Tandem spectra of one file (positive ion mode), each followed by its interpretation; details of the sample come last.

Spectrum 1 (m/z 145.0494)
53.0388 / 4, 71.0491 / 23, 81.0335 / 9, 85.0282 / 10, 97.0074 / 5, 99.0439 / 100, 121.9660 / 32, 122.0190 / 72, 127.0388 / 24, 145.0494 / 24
The ion is C6H9O4+. Eluted at 8.0 min.
Peaks: 53.0388 C4H5+ loss of C2H4O4 | 71.0491 C4H7O+ loss of C2H2O3 | 81.0335 C5H5O+ loss of CH2O2 + H2O | 85.0282 C4H5O2+ loss of C2H4O2 | 99.0439 C5H7O2+ loss of CH2O2 | 127.0388 C6H7O3+ loss of H2O | 145.0494 C6H9O4+ (precursor)

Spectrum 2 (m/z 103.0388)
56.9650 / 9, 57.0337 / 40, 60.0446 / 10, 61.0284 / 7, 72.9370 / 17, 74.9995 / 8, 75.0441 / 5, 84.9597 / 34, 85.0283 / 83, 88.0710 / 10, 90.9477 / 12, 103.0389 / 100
C4H7O3+; most likely C4H6O3 as [M+H]+. No structure assigned. Eluted at 8.1 min.
Chance of each structure for C4H6O3 [M+H]+: Acetoacetic acid, CC(=O)CC(=O)O 9% | O=C1CC(O)CO1 6% | 3,4-dihydroxybut-3-en-2-one, CC(=O)C(O)=CO 5% | something else 80%
Peaks: 57.0337 C3H5O+ loss of CH2O2 | 61.0284 C2H5O2+ loss of C2H2O | 75.0441 C3H7O2+ loss of CO | 85.0283 C4H5O2+ loss of H2O | 103.0389 C4H7O3+ (precursor)

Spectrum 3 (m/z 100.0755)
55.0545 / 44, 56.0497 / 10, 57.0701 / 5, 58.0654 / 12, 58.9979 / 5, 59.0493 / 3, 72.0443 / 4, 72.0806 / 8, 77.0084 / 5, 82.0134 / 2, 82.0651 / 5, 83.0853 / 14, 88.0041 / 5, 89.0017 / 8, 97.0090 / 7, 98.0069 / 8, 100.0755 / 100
The ion is C5H10NO+. Eluted at 8.1 min.
Peaks: 55.0545 C4H7+ loss of CH3NO | 56.0497 C3H6N+ loss of C2H4O | 57.0701 C4H9+ loss of HNCO | 58.0654 C3H8N+ loss of C2H2O | 59.0493 C3H7O+ loss of C2H3N | 72.0443 C3H6NO+ loss of C2H4 | 72.0806 C4H10N+ loss of CO | 82.0651 C5H8N+ loss of H2O | 100.0755 C5H10NO+ (precursor)

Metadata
Organism or sample type: Homo sapiens
This injection: material: serum (reference material SRM 971); method: LC-MS/MS positive, data-dependent MS2 setting IE2
Dataset: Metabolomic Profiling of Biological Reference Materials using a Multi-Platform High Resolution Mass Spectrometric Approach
